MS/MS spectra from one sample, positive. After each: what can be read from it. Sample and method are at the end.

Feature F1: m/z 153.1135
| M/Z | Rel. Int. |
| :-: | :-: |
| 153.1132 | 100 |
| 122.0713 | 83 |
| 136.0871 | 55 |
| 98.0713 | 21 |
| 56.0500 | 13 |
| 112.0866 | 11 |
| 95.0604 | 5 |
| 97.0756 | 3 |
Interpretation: Likely formula C7H12N4 ([M+H]+, ion C7H13N4+). RT 3.5 min.
Peak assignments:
- m/z 153.1132 precursor
- m/z 136.0871 C7H10N3+ (NH3 lost)
- m/z 122.0713 C6H8N3+ (CH5N lost)
- m/z 112.0866 C5H10N3+ (C2H3N lost)
- m/z 98.0713 C4H8N3+ (C3H5N lost)
- m/z 95.0604 C5H7N2+ (C2H6N2 lost)
- m/z 56.0500 C3H6N+ (C4H7N3 lost)

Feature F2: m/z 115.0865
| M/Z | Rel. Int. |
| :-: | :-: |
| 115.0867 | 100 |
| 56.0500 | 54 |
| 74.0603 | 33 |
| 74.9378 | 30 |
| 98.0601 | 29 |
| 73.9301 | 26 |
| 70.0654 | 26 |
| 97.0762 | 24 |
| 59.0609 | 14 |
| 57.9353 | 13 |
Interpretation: The ion is C5H11N2O+. RT 4.6 min.
Peak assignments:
- m/z 115.0867 precursor
- m/z 98.0601 C5H8NO+ (NH3 lost)
- m/z 97.0762 C5H9N2+ (H2O lost)
- m/z 74.0603 C3H8NO+ (C2H3N lost)
- m/z 70.0654 C4H8N+ (CH3NO lost)
- m/z 59.0609 C2H7N2+ (C3H4O lost)
- m/z 56.0500 C3H6N+ (C2H5NO lost)

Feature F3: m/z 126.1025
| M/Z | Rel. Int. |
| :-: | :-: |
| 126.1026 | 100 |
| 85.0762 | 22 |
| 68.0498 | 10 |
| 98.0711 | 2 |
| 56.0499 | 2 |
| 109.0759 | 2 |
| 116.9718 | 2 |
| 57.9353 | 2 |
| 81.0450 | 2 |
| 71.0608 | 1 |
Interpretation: The ion is C6H12N3+. RT 5.4 min.
Peak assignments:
- m/z 126.1026 precursor
- m/z 109.0759 C6H9N2+ (NH3 lost)
- m/z 98.0711 C4H8N3+ (C2H4 lost)
- m/z 85.0762 C4H9N2+ (C2H3N lost)
- m/z 81.0450 C4H5N2+ (C2H7N lost)
- m/z 71.0608 C3H7N2+ (C3H5N lost)
- m/z 68.0498 C4H6N+ (C2H6N2 lost)
- m/z 56.0499 C3H6N+ (C3H6N2 lost)

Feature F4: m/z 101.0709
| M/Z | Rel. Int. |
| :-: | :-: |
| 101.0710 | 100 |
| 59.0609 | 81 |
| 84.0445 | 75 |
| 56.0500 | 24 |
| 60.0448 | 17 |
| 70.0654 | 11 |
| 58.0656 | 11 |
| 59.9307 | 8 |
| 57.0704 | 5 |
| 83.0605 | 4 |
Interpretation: Likely formula C4H8N2O ([M+H]+, ion C4H9N2O+). RT 5.8 min.
Peak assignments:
- m/z 101.0710 precursor
- m/z 84.0445 C4H6NO+ (NH3 lost)
- m/z 83.0605 C4H7N2+ (H2O lost)
- m/z 60.0448 C2H6NO+ (C2H3N lost)
- m/z 59.0609 C2H7N2+ (C2H2O lost)
- m/z 58.0656 C3H8N+ (HNCO lost)
- m/z 56.0500 C3H6N+ (CH3NO lost)

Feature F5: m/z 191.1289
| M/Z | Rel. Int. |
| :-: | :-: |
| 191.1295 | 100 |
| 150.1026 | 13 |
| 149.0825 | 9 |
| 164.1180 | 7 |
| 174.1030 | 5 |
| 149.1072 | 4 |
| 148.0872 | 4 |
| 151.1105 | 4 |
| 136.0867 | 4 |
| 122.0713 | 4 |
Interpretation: Tentative composition C10H15N4+. RT 5.8 min.
Peak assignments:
- m/z 191.1295 precursor
- m/z 174.1030 C10H12N3+ (NH3 lost)
- m/z 164.1180 C9H14N3+ (HCN lost)
- m/z 151.1105 C8H13N3+•
- m/z 150.1026 C8H12N3+ (C2H3N lost)
- m/z 149.1072 C9H13N2+ (CH2N2 lost)
- m/z 149.0825 C7H9N4+ (C3H6 lost)
- m/z 148.0872 C8H10N3+ (C2H5N lost)
- m/z 136.0867 C7H10N3+ (C3H5N lost)
- m/z 122.0713 C6H8N3+ (C4H7N lost)

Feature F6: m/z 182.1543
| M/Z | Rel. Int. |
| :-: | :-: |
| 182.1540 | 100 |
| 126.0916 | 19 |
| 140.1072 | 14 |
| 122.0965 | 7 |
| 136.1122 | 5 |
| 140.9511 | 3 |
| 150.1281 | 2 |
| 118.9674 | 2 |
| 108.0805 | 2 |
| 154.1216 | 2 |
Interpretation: The ion is C11H20NO+. RT 10.1 min.
Peak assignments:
- m/z 182.1540 precursor
- m/z 150.1281 C10H16N+ (CH4O lost)
- m/z 140.1072 C8H14NO+ (C3H6 lost)
- m/z 136.1122 C9H14N+ (C2H6O lost)
- m/z 126.0916 C7H12NO+ (C4H8 lost)
- m/z 122.0965 C8H12N+ (C3H8O lost)
- m/z 108.0805 C7H10N+ (C4H10O lost)

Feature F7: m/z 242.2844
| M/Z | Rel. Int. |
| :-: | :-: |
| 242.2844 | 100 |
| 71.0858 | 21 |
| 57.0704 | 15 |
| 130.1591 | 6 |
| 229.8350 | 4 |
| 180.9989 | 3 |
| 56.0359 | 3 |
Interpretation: The ion is C16H36N+. RT 10.4 min.
Peak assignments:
- m/z 242.2844 precursor
- m/z 130.1591 C8H20N+ (C8H16 lost)
- m/z 71.0858 C5H11+ (C11H25N lost)
- m/z 57.0704 C4H9+ (C12H27N lost)

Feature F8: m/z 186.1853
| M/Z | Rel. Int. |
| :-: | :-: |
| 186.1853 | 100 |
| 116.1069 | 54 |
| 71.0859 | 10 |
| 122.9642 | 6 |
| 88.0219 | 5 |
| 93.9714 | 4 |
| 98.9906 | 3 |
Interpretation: Likely formula C11H23NO ([M+H]+, ion C11H24NO+). RT 10.5 min.
Peak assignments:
- m/z 186.1853 precursor
- m/z 116.1069 C6H14NO+ (C5H10 lost)
- m/z 71.0859 C5H11+ (C6H13NO lost)
Candidates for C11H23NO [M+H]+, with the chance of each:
- CCC(C)CNC(=O)C(C)C(C)C (in silico) 12%
- N-[(2S)-2-methylbutyl]hexanamide, CCCCCC(=O)NCC(C)CC 8%
- 3-methyl-N-(2-methylbutyl)pentanamide, CCC(C)CNC(=O)CC(C)CC 8%
- N-pentylhexanamide, CCCCCNC(=O)CCCCC 7%
- not listed 65%

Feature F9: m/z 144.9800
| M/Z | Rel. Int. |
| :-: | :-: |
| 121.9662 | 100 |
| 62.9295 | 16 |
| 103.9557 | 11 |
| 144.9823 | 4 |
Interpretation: Unassigned. RT 12.1 min.

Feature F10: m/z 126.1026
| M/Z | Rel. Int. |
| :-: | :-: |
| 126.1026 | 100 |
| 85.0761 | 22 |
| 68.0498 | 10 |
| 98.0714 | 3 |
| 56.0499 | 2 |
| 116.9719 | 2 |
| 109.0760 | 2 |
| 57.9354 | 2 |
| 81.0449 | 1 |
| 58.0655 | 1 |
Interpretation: The ion is C6H12N3+. RT 12.4 min.
Peak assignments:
- m/z 126.1026 precursor
- m/z 109.0760 C6H9N2+ (NH3 lost)
- m/z 98.0714 C4H8N3+ (C2H4 lost)
- m/z 85.0761 C4H9N2+ (C2H3N lost)
- m/z 81.0449 C4H5N2+ (C2H7N lost)
- m/z 68.0498 C4H6N+ (C2H6N2 lost)
- m/z 58.0655 C3H8N+ (C3H4N2 lost)
- m/z 56.0499 C3H6N+ (C3H6N2 lost)

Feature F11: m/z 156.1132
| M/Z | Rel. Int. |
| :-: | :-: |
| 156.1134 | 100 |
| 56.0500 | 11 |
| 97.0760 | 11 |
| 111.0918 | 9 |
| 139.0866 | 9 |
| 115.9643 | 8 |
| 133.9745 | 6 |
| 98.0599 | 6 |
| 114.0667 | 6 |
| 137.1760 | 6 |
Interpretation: Likely formula C7H13N3O ([M+H]+, ion C7H14N3O+). RT 13.7 min.
Peak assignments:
- m/z 156.1134 precursor
- m/z 139.0866 C7H11N2O+ (NH3 lost)
- m/z 114.0667 C4H8N3O+ (C3H6 lost)
- m/z 111.0918 C6H11N2+ (CH3NO lost)
- m/z 98.0599 C5H8NO+ (C2H6N2 lost)
- m/z 97.0760 C5H9N2+ (C2H5NO lost)
- m/z 56.0500 C3H6N+ (C4H8N2O lost)
Candidates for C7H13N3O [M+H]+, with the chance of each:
- N-(3,5,5-trimethyl-4H-pyridazin-6-yl)hydroxylamine, CC1=NN=C(NO)C(C)(C)C1 9%
- OC1CNC2=NCCCN2C1 (in silico) 6%
- not listed 85%

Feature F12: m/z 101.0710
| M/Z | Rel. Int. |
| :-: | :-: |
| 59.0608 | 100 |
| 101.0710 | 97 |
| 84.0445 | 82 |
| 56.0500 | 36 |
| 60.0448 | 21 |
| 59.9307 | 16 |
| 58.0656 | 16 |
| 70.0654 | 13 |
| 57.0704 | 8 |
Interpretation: Likely formula C4H8N2O ([M+H]+, ion C4H9N2O+). RT 13.8 min.
Peak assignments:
- m/z 101.0710 precursor
- m/z 84.0445 C4H6NO+ (NH3 lost)
- m/z 60.0448 C2H6NO+ (C2H3N lost)
- m/z 59.0608 C2H7N2+ (C2H2O lost)
- m/z 58.0656 C3H8N+ (HNCO lost)
- m/z 56.0500 C3H6N+ (CH3NO lost)

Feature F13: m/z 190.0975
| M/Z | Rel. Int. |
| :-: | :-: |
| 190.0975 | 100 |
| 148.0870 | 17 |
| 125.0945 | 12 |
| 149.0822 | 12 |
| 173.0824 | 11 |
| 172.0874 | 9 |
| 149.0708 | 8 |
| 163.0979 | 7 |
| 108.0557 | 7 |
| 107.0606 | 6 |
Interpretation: The ion is C10H12N3O+. RT 13.8 min.
Peak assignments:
- m/z 190.0975 precursor
- m/z 172.0874 C10H10N3+ (H2O lost)
- m/z 149.0708 C8H9N2O+ (C2H3N lost)
- m/z 148.0870 C8H10N3+ (C2H2O lost)
- m/z 108.0557 C5H6N3+ (C5H6O lost)
- m/z 107.0606 C6H7N2+ (C4H5NO lost)

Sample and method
MS platform: Q Exactive
Study design: Male C57BL/6N mice were immunized with heat-killed Mycobacterium vaccae or vehicle, then exposed to normal light:dark cycles or chronic disruption of rhythms, followed by acute social defeat or home cage control. Plasma metabolome was profiled by LC-MS/MS on day 64.
Run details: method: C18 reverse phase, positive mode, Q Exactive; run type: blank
Dataset: ONR Primary - plasma
Keywords: GNPS, sleep, metabolomics
